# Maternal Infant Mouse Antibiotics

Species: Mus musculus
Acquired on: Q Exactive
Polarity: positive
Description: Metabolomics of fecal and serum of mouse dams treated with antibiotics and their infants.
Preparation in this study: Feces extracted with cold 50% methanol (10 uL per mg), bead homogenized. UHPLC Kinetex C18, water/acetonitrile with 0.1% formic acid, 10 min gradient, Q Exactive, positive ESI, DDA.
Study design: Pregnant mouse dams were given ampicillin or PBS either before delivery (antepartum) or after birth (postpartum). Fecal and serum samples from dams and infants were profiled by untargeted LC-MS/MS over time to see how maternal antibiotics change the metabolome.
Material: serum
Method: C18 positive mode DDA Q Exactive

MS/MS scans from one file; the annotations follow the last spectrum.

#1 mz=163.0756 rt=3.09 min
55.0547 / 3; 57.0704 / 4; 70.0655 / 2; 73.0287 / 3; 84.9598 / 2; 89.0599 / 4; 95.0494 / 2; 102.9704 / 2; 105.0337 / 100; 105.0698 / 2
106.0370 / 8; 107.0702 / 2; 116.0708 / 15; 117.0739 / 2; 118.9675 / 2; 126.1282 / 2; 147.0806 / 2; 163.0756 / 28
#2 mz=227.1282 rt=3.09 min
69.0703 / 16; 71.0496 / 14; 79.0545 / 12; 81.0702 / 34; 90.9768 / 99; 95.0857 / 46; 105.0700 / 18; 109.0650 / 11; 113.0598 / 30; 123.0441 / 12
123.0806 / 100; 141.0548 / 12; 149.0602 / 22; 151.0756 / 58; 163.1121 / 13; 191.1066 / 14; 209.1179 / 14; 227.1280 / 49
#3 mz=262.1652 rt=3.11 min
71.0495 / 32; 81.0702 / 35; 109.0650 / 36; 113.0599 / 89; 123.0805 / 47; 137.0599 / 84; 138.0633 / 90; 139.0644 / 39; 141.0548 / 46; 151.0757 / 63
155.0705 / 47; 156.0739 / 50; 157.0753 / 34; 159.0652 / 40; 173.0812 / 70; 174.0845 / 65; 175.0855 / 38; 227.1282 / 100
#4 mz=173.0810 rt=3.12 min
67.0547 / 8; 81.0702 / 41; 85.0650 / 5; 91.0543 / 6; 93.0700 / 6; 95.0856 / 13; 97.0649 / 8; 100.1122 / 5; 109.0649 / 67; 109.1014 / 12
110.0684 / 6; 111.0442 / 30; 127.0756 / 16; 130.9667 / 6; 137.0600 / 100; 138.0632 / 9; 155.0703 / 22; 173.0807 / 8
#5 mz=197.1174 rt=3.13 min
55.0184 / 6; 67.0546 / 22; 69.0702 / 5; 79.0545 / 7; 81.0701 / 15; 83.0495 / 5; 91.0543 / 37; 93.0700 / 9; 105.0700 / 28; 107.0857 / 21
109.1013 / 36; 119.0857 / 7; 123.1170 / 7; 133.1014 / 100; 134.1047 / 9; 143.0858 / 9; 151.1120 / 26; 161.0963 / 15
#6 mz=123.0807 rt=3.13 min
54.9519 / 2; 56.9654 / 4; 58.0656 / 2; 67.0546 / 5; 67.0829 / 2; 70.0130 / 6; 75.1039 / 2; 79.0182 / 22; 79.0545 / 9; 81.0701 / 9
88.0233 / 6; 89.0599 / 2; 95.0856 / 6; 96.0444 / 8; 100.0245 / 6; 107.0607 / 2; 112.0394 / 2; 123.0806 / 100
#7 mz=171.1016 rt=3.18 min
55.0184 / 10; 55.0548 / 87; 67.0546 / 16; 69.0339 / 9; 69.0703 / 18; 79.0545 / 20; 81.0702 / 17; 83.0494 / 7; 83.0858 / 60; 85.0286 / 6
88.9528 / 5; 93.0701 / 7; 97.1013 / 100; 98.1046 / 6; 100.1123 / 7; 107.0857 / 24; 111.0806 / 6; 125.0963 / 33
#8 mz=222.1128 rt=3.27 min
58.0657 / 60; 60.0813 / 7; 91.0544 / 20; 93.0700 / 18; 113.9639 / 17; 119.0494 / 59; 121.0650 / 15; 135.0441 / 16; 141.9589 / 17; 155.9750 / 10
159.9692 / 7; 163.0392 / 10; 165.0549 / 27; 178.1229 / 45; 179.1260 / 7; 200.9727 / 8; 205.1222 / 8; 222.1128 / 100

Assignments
1 (163.0756): Composition C10H11O2+; not identified further. Possibly formed in the source.
Fragment ions: 105.0337 = C7H5O+ (loss of C3H6O); 163.0756 = C10H11O2+ (precursor)
2 (227.1282): Composition C12H19O4+; not identified further. Co-elutes with 3, which gives this ion as a fragment: possibly formed in the source.
Fragment ions: 69.0703 = C5H9+; 71.0496 = C4H7O+; 79.0545 = C6H7+; 81.0702 = C6H9+; 95.0857 = C7H11+; 105.0700 = C8H9+; 109.0650 = C7H9O+; 113.0598 = C6H9O2+; 123.0441 = C7H7O2+; 123.0806 = C8H11O+; 141.0548 = C7H9O3+ (loss of C5H10O); 149.0602 = C9H9O2+ (loss of C3H10O2); 151.0756 = C9H11O2+ (loss of C3H8O2); 163.1121 = C11H15O+ (loss of CH2O2 + H2O); 191.1066 = C12H15O2+ (loss of 2 H2O); 209.1179 = C12H17O3+ (loss of H2O); 227.1280 = C12H19O4+ (precursor)
3 (262.1652): Likely formula C12H20O5 ([M+NH4]+, ion C12H24NO5+).
Fragment ions: 71.0495 = C4H7O+; 81.0702 = C6H9+; 109.0650 = C7H9O+; 113.0599 = C6H9O2+; 123.0805 = C8H11O+; 137.0599 = C8H9O2+; 141.0548 = C7H9O3+; 151.0757 = C9H11O2+; 159.0652 = C7H11O4+; 173.0812 = C8H13O4+ (loss of C4H11NO); 227.1282 = C12H19O4+ (loss of H2O + NH3)
4 (173.0810): Composition C8H13O4+; not identified further.
Fragment ions: 67.0547 = C5H7+; 81.0702 = C6H9+ (loss of C2H4O4); 85.0650 = C5H9O+ (loss of C3H4O3); 91.0543 = C7H7+ (loss of CH6O4); 93.0700 = C7H9+ (loss of CH4O4); 95.0856 = C7H11+ (loss of CH2O4); 97.0649 = C6H9O+ (loss of C2H4O3); 109.0649 = C7H9O+ (loss of CH2O2 + H2O); 111.0442 = C6H7O2+ (loss of C2H6O2); 127.0756 = C7H11O2+ (loss of CH2O2); 137.0600 = C8H9O2+ (loss of 2 H2O); 155.0703 = C8H11O3+ (loss of H2O); 173.0807 = C8H13O4+ (precursor)
5 (197.1174): Composition C11H17O3+; not identified further.
Fragment ions: 55.0184 = C3H3O+; 67.0546 = C5H7+; 69.0702 = C5H9+; 79.0545 = C6H7+; 81.0701 = C6H9+; 83.0495 = C5H7O+; 91.0543 = C7H7+; 93.0700 = C7H9+; 105.0700 = C8H9+ (loss of C3H8O3); 107.0857 = C8H11+ (loss of C3H6O3); 109.1013 = C8H13+ (loss of C3H4O3); 119.0857 = C9H11+ (loss of C2H6O3); 123.1170 = C9H15+ (loss of C2H2O3); 133.1014 = C10H13+ (loss of CH2O2 + H2O); 143.0858 = C11H11+ (loss of 3 H2O); 151.1120 = C10H15O+ (loss of CH2O2); 161.0963 = C11H13O+ (loss of 2 H2O)
Candidates for C11H16O3 [M+H]+, with the chance of each: 0.27 Loliolide, CC1(C)CC(O)CC2(C)OC(=O)C=C12; 0.04 1-oxacyclododec-9-ene-2,12-dione, O=C1CC=CCCCCCCC(=O)O1; 0.69 none of these
6 (123.0807): Likely formula C8H10O ([M+H]+, ion C8H11O+).
Fragment ions: 67.0546 = C5H7+ (loss of C3H4O); 79.0182 = C5H3O+ (loss of C3H8); 79.0545 = C6H7+ (loss of C2H4O); 81.0701 = C6H9+ (loss of C2H2O); 95.0856 = C7H11+ (loss of CO); 123.0806 = C8H11O+ (precursor)
7 (171.1016): Composition C9H15O3+; not identified further. Likely class: Lactones.
Fragment ions: 55.0184 = C3H3O+; 55.0548 = C4H7+; 67.0546 = C5H7+; 69.0339 = C4H5O+; 69.0703 = C5H9+; 79.0545 = C6H7+ (loss of C3H8O3); 81.0702 = C6H9+ (loss of C3H6O3); 83.0494 = C5H7O+ (loss of C4H8O2); 83.0858 = C6H11+ (loss of C3H4O3); 85.0286 = C4H5O2+ (loss of C5H10O); 93.0701 = C7H9+ (loss of C2H6O3); 97.1013 = C7H13+ (loss of C2H2O3); 107.0857 = C8H11+ (loss of CH2O2 + H2O); 111.0806 = C7H11O+ (loss of C2H4O2); 125.0963 = C8H13O+ (loss of CH2O2)
8 (222.1128): Composition C12H16NO3+; not identified further.
Fragment ions: 58.0657 = C3H8N+; 60.0813 = C3H10N+; 91.0544 = C7H7+; 93.0700 = C7H9+; 119.0494 = C8H7O+; 121.0650 = C8H9O+; 135.0441 = C8H7O2+ (loss of C4H9NO); 163.0392 = C9H7O3+ (loss of C3H9N); 165.0549 = C9H9O3+ (loss of C3H7N); 178.1229 = C11H16NO+ (loss of CO2); 222.1128 = C12H16NO3+ (precursor)
